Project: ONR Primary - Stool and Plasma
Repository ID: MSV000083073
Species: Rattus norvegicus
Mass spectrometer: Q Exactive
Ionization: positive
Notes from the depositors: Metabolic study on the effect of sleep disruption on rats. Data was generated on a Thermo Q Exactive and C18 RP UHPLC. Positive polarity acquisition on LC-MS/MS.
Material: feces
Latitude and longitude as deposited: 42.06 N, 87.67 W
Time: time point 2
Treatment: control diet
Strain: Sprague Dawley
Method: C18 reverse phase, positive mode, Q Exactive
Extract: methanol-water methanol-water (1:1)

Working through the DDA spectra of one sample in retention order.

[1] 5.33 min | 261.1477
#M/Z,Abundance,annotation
261.1483,100,C16H21O3+ (precursor)
201.1271,49,C14H17O+ (loss of C2H4O2)
119.0856,29,C9H11+
243.1379,19,C16H19O2+ (loss of H2O)
215.1428,18,C15H19O+ (loss of CH2O2)
95.0858,17,C7H11+
133.1012,17,C10H13+
147.0803,14,C10H11O+
161.1324,14,C12H17+
173.1323,14,C13H17+ (loss of C3H4O3)
105.0699,13,C8H9+
147.1167,13,C11H15+
201.1637,10,
107.0860,10,C8H11+
173.0957,10,C12H13O+ (loss of C4H8O2)
197.1326,10,C15H17+ (loss of CH2O2 + H2O)
225.1287,10,
97.0651,10,C6H9O+
159.1169,10,C12H15+
145.1006,9,C11H13+
183.1168,9,C14H15+ (loss of C2H6O3)
123.0804,9,C8H11O+
Assignment: Ion formula C16H21O3+; adduct and structure open.

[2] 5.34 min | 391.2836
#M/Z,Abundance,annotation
355.2627,100,C24H35O2+ (loss of 2 H2O)
159.1167,52,C12H15+
373.2733,51,C24H37O3+ (loss of H2O)
109.0651,45,C7H9O+
97.0651,44,C6H9O+
337.2513,41,
391.2856,34,C24H39O4+ (precursor)
95.0859,28,C7H11+
133.1010,27,C10H13+
319.2418,25,C24H31+ (loss of H8O4)
145.1010,23,C11H13+
81.0706,22,C6H9+
147.1166,22,C11H15+
149.0227,22,C8H5O3+
161.1317,22,C12H17+
121.1013,21,C9H13+
105.0702,20,C8H9+
119.0857,20,C9H11+
173.1320,20,C13H17+
107.0856,19,C8H11+
93.0702,16,C7H9+
135.1168,16,C10H15+
Assignment: Likely formula C24H38O4 ([M+H]+, ion C24H39O4+). Likely class: Steroids and steroid derivatives.
Candidates for C24H38O4 [M+H]+, with the chance of each: CC(CCC(=O)O)C1CCC2C3CC(=O)C4CC(O)CCC4(C)C3CCC12C (9%) | 3beta,7beta-Dihydroxychol-5-en-24-oic Acid, CC(CCC(=O)O)C1CCC2C3C(O)C=C4CC(O)CCC4(C)C3CCC12C (5%) | something else (86%)

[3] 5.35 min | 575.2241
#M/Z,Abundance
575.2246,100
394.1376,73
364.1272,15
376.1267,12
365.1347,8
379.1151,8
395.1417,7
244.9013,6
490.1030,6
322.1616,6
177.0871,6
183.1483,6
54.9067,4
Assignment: Not annotated.
